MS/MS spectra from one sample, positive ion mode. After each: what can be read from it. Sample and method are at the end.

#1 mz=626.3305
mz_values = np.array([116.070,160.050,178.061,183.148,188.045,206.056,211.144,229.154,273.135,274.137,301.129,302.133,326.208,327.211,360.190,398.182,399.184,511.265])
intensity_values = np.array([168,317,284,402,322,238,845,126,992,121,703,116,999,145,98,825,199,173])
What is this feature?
Likely formula C31H43N7O7 ([M+H]+, ion C31H44N7O7+). Class: Carboxylic acids and derivatives. tR 187 s.
Fragment ions: 116.070 C5H10NO2+; 160.050 C8H6N3O+; 178.061 C8H8N3O2+; 183.148 C10H19N2O+; 188.045 C9H6N3O2+; 206.056 C9H8N3O3+; 211.144 C11H19N2O2+; 229.154 C11H21N2O3+; 273.135 C14H17N4O2+; 301.129 C15H17N4O3+; 360.190 C19H26N3O4+; 511.265 C26H35N6O5+

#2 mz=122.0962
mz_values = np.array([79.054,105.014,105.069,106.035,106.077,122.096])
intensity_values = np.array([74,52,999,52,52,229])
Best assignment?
Ion formula C8H12N+; adduct and structure open. Class: Benzene and substituted derivatives. tR 110 s.
Fragment ions: 79.054 C6H7+ (loss of C2H5N); 105.069 C8H9+ (loss of NH3); 122.096 precursor

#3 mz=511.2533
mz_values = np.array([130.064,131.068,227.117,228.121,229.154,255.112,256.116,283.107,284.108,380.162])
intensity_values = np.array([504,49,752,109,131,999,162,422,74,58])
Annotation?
Likely formula C27H34N4O6 ([M+H]+, ion C27H35N4O6+). tR 180 s.
Fragment ions: 130.064 C9H8N+; 227.117 C14H15N2O+; 229.154 C11H21N2O3+; 255.112 C15H15N2O2+; 283.107 C16H15N2O3+

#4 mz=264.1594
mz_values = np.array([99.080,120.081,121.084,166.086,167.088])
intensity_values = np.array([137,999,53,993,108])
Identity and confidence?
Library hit: Phe-C6:0; C15H21NO3; [M+H]+; CCCCCC(=O)NC(Cc1ccccc1)C(=O)O. tR 195 s.
Fragment ions: 99.080 C6H11O+; 166.086 C9H12NO2+ (loss of C6H10O)

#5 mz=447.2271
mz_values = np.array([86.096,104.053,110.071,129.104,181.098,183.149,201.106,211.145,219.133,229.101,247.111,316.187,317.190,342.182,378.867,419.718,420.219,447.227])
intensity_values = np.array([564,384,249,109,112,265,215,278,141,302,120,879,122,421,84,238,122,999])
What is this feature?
Likely formula C19H34N4O6S ([M+H]+, ion C19H35N4O6S+). tR 128 s.
Fragment ions: 86.096 C5H12N+; 104.053 C4H10NS+; 110.071 C5H8N3+; 183.149 C10H19N2O+; 201.106 C9H17N2OS+; 219.133 C9H19N2O4+; 247.111 C10H19N2O3S+; 447.227 precursor

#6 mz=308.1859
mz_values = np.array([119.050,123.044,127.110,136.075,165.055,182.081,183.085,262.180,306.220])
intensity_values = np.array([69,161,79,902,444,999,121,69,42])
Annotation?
[M+H]+ of Tyr-C8:0 (C17H25NO4); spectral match. CCCCCCCC(=O)NC(Cc1ccc(O)cc1)C(=O)O. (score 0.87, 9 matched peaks). tR 194 s.
Fragment ions: 123.044 C7H7O2+; 136.075 C8H10NO+ tyrosine immonium; 165.055 C9H9O3+; 182.081 C9H12NO3+; 262.180 C16H24NO2+ (loss of CH2O2)

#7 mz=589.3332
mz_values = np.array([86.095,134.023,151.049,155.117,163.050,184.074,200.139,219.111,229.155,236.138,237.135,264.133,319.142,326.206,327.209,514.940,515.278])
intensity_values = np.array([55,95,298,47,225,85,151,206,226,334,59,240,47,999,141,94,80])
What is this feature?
Likely formula C29H44N6O7 ([M+H]+, ion C29H45N6O7+). tR 182 s.
Fragment ions: 86.095 C5H12N+; 134.023 C7H4NO2+; 151.049 C7H7N2O2+; 155.117 C8H15N2O+; 163.050 C8H7N2O2+; 200.139 C9H18N3O2+; 219.111 C12H15N2O2+; 236.138 C12H18N3O2+; 264.133 C13H18N3O3+; 319.142 C20H19N2O2+; 326.206 C16H28N3O4+

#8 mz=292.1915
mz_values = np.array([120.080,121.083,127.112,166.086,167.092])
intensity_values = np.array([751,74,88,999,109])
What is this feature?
C17H25NO3, seen as [M+H]+. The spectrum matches Phe-C8:0, C(CCCC)CCC(=O)NC(Cc1ccccc1)C(=O)O (MSI level 2). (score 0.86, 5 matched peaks). tR 229 s.
Fragment ions: 127.112 C8H15O+; 166.086 C9H12NO2+

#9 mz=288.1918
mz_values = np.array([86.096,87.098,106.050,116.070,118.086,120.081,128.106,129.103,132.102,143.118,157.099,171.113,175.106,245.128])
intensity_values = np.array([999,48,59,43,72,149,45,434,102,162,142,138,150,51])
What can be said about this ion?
Likely formula C13H25N3O4 ([M+H]+, ion C13H26N3O4+). tR 117 s.
Candidates for C13H25N3O4 [M+H]+, with the chance of each: Gly-Val-Leu, CC(C)CC(NC(=O)C(NC(=O)CN)C(C)C)C(=O)O (0.10); Gly-Leu-Val, CC(C)CC(NC(=O)CN)C(=O)NC(C(=O)O)C(C)C (0.08); Leu-Gly-Val, CC(C)CC(N)C(=O)NCC(=O)NC(C(=O)O)C(C)C (0.07); Gly-Ile-Val, CCC(C)C(NC(=O)CN)C(=O)NC(C(=O)O)C(C)C (0.06); Gly-Val-Ile, CCC(C)C(NC(=O)C(NC(=O)CN)C(C)C)C(=O)O (0.05); none of these (0.64)
Fragment ions: 86.096 C5H12N+; 106.050 C3H8NO3+; 116.070 C5H10NO2+; 118.086 C5H12NO2+; 128.106 C7H14NO+; 129.103 C6H13N2O+; 132.102 C6H14NO2+; 143.118 C7H15N2O+; 171.113 C8H15N2O2+

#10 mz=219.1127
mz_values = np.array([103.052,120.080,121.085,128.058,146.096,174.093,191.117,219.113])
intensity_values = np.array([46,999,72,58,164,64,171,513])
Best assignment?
Likely formula C12H14N2O2 ([M+H]+, ion C12H15N2O2+). Class: Carboxylic acids and derivatives. tR 137 s.
Candidates for C12H14N2O2 [M+H]+, with the chance of each: Cyclo(L-Phe-Ala), CC1NC(=O)C(Cc2ccccc2)NC1=O (0.45); none of these (0.55)
Fragment ions: 146.096 C10H12N+ (loss of C2H3NO2); 191.117 C11H15N2O+ (loss of CO); 219.113 precursor

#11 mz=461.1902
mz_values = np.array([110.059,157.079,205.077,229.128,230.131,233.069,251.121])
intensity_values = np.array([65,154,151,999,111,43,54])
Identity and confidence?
Unassigned. tR 146 s.

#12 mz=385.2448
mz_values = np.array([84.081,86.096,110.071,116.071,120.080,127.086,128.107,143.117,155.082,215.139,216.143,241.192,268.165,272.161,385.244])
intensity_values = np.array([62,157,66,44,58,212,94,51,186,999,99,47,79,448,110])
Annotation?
Likely formula C18H32N4O5 ([M+H]+, ion C18H33N4O5+). Class: Polypeptides. tR 142 s.
Candidates for C18H32N4O5 [M+H]+, with the chance of each: CCC(C)C(N)C(=O)NCC(=O)N1CCCC1C(=O)NC(C(=O)O)C(C)C (in silico) (0.11); CC(C)CC(N)C(=O)NCC(=O)N1CCCC1C(=O)NC(C(=O)O)C(C)C (in silico) (0.11); none of these (0.78)
Fragment ions: 84.081 C5H10N+; 86.096 C5H12N+; 110.071 C5H8N3+; 127.086 C6H11N2O+; 128.107 C7H14NO+; 143.117 C7H15N2O+; 155.082 C7H11N2O2+; 215.139 C10H19N2O3+; 268.165 C13H22N3O3+; 385.244 precursor

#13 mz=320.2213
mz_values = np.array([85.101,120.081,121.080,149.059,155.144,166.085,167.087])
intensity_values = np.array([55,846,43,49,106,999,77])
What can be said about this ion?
[M+H]+, C19H29NO3, CCCCCCCCCC(=O)NC(Cc1ccccc1)C(=O)O, Phe-C10:0 [level 2]. tR 269 s.
Fragment ions: 85.101 C6H13+; 149.059 C9H9O2+; 166.085 C9H12NO2+

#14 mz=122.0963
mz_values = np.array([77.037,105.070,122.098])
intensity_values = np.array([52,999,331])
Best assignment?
Ion formula C8H12N+; adduct and structure open. tR 195 s.
Fragment ions: 105.070 C8H9+ (loss of NH3)

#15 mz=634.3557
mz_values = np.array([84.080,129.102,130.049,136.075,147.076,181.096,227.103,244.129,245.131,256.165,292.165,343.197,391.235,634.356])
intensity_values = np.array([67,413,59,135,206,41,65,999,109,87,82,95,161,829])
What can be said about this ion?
Likely formula C30H47N7O8 ([M+H]+, ion C30H48N7O8+). Class: Carboxylic acids and derivatives. tR 93 s.
Candidates for C30H47N7O8 [M+H]+, with the chance of each: CC(C)C(NC(=O)C(CCCCN)NC(=O)C(N)Cc1ccc(O)cc1)C(=O)N1CCCC1C(=O)NC(CCC(N)=O)C(=O)O (in silico) (0.21); CC(C)C(NC(=O)C(Cc1ccc(O)cc1)NC(=O)C(N)CCCCN)C(=O)N1CCCC1C(=O)NC(CCC(N)=O)C(=O)O (in silico) (0.04); none of these (0.75)
Fragment ions: 84.080 C5H10N+; 129.102 C6H13N2O+; 130.049 C5H8NO3+; 136.075 C8H10NO+; 147.076 C5H11N2O3+; 181.096 C9H13N2O2+; 227.103 C11H11N6+; 256.165 C12H22N3O3+; 292.165 C15H22N3O3+; 343.197 C15H27N4O5+; 634.356 precursor

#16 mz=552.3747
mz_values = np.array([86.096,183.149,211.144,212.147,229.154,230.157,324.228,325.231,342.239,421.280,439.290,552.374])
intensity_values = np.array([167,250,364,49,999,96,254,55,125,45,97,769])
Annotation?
Likely formula C28H49N5O6 ([M+H]+, ion C28H50N5O6+). Class: Carboxylic acids and derivatives. tR 166 s.
Candidates for C28H49N5O6 [M+H]+, with the chance of each: CC(C)CC(N)C(=O)N1CCCC1C(=O)NC(CC(C)C)C(=O)N1CCCC1C(=O)NC(CC(C)C)C(=O)O (0.33); CCC(C)C(N)C(=O)N1CCCC1C(=O)NC(C(=O)N1CCCC1C(=O)NC(C(=O)O)C(C)CC)C(C)CC (in silico) (0.10); none of these (0.57)
Fragment ions: 86.096 C5H12N+; 183.149 C10H19N2O+; 211.144 C11H19N2O2+; 229.154 C11H21N2O3+; 324.228 C17H30N3O3+; 421.280 C22H37N4O4+; 439.290 C22H39N4O5+; 552.374 precursor

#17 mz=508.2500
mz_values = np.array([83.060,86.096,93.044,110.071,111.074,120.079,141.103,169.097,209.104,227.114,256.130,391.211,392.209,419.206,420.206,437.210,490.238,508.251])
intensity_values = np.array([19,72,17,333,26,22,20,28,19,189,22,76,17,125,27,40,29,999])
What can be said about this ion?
Likely formula C22H33N7O7 ([M+H]+, ion C22H34N7O7+). tR 115 s.
Candidates for C22H33N7O7 [M+H]+, with the chance of each: CCC(C)C(NC(=O)CNC(=O)C1CCC(=O)N1)C(=O)NC(Cc1cnc[nH]1)C(=O)NC(C)C(=O)O (in silico) (0.21); none of these (0.79)
Fragment ions: 83.060 C4H7N2+; 86.096 C5H12N+; 93.044 C5H5N2+; 110.071 C5H8N3+; 141.103 C7H13N2O+; 169.097 C8H13N2O2+; 227.114 C9H15N4O3+; 256.130 C12H14N7+; 391.211 C21H25N7O+•; 419.206 C22H25N7O2+•; 490.238 C22H32N7O6+ (loss of H2O); 508.251 precursor

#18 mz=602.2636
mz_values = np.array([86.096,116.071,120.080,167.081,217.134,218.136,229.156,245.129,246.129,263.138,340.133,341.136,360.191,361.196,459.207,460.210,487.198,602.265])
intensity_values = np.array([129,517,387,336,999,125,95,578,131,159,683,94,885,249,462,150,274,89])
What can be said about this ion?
Likely formula C29H39N5O7S ([M+H]+, ion C29H40N5O7S+). Class: Polypeptides. tR 169 s.
Candidates for C29H39N5O7S [M+H]+, with the chance of each: CSCCC(NC(=O)C1CCC(=O)N1)C(=O)N1CCCC1C(=O)NC(Cc1ccccc1)C(=O)N1CCCC1C(=O)O (in silico) (0.21); none of these (0.79)
Fragment ions: 86.096 C5H12N+; 116.071 C5H10NO2+; 167.081 C8H11N2O2+; 217.134 C13H17N2O+; 245.129 C14H17N2O2+; 263.138 C14H19N2O3+; 487.198 C24H31N4O5S+; 602.265 precursor

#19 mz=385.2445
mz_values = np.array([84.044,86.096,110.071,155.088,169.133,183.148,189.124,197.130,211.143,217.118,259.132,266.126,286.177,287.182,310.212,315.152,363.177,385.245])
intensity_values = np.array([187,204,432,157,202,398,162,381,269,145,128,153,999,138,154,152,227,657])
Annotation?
Likely formula C18H32N4O5 ([M+H]+, ion C18H33N4O5+). Class: Polypeptides. tR 117 s.
Candidates for C18H32N4O5 [M+H]+, with the chance of each: CC(C)CC(NC(=O)C1CCCN1C(=O)C(N)C(C)C)C(=O)NCC(=O)O (in silico) (0.15); CCC(C)C(NC(=O)C1CCCN1C(=O)C(N)C(C)C)C(=O)NCC(=O)O (in silico) (0.04); none of these (0.81)
Fragment ions: 84.044 C4H6NO+; 86.096 C5H12N+; 110.071 C5H8N3+; 169.133 C9H17N2O+; 183.148 C10H19N2O+; 211.143 C11H19N2O2+; 217.118 C9H17N2O4+; 259.132 C16H19O3+; 266.126 C13H18N2O4+•; 310.212 C16H28N3O3+ (loss of C2H5NO2)

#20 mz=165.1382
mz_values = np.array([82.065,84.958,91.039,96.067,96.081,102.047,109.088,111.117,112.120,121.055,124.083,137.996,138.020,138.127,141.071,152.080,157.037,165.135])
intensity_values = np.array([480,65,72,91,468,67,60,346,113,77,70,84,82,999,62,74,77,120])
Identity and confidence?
Likely formula C10H16N2 ([M+H]+, ion C10H17N2+). tR 196 s.
Candidates for C10H16N2 [M+H]+, with the chance of each: 2,5-diisocyano-2,5-dimethylhexane, [C-]#[N+]C(C)(C)CCC(C)(C)[N+]#[C-] (0.30); 1,8-diisocyanooctane, [C-]#[N+]CCCCCCCC[N+]#[C-] (0.15); 2,2,5,5-tetramethylhexanedinitrile, CC(C)(C#N)CCC(C)(C)C#N (0.11); 2,5-diisocyano-2,4-dimethylhexane, [C-]#[N+]C(C)C(C)CC(C)(C)[N+]#[C-] (0.05); none of these (0.39)
Fragment ions: 82.065 C5H8N+ (loss of C5H9N); 96.081 C6H10N+ (loss of C4H7N); 111.117 C8H15+ (loss of C2H2N2); 138.127 C9H16N+ (loss of HCN)

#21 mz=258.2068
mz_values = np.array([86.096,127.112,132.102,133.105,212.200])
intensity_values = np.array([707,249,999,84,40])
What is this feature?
Likely formula C14H27NO3 ([M+H]+, ion C14H28NO3+). Class: Carboxylic acids and derivatives. tR 225 s.
Candidates for C14H27NO3 [M+H]+, with the chance of each: Leu-C8:0, CCCCCCCC(=O)NC(CC(C)C)C(=O)O (0.14); 3-methyl-2-(octanoylamino)pentanoic acid, CCCCCCCC(=O)NC(C(=O)O)C(C)CC (in silico) (0.06); none of these (0.80)
Fragment ions: 86.096 C5H12N+; 127.112 C8H15O+; 132.102 C6H14NO2+; 212.200 C13H26NO+ (loss of CH2O2)

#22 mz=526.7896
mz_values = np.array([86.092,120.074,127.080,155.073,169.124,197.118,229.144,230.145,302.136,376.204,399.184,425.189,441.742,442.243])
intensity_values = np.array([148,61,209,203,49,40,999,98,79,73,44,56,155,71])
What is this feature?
No annotation. tR 161 s.

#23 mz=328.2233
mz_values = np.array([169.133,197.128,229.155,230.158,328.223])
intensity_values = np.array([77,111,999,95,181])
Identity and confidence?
Likely formula C16H29N3O4 ([M+H]+, ion C16H30N3O4+). Class: Carboxylic acids and derivatives. tR 136 s.
Candidates for C16H29N3O4 [M+H]+, with the chance of each: Diprotin B, CC(C)CC(NC(=O)C1CCCN1C(=O)C(N)C(C)C)C(=O)O (0.50); CCC(C)C(NC(=O)C1CCCN1C(=O)C(N)C(C)C)C(=O)O (0.31); none of these (0.19)
Fragment ions: 169.133 C9H17N2O+; 197.128 C10H17N2O2+; 229.155 C11H21N2O3+ (loss of C5H9NO); 328.223 precursor

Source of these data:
Study organism: Homo sapiens
Instrument: maXis
Preparation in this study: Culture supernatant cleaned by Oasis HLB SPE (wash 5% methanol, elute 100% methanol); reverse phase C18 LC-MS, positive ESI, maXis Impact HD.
Material: culture supernatant
Method: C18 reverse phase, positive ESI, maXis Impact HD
Setting: aerobic
Strain: Staphylococcus capitis SK14
Extract: SPE, 100% methanol elution
Medium: tryptic soy broth
Project: HMP cultures full set
Keywords: bacteria, cultures, gut
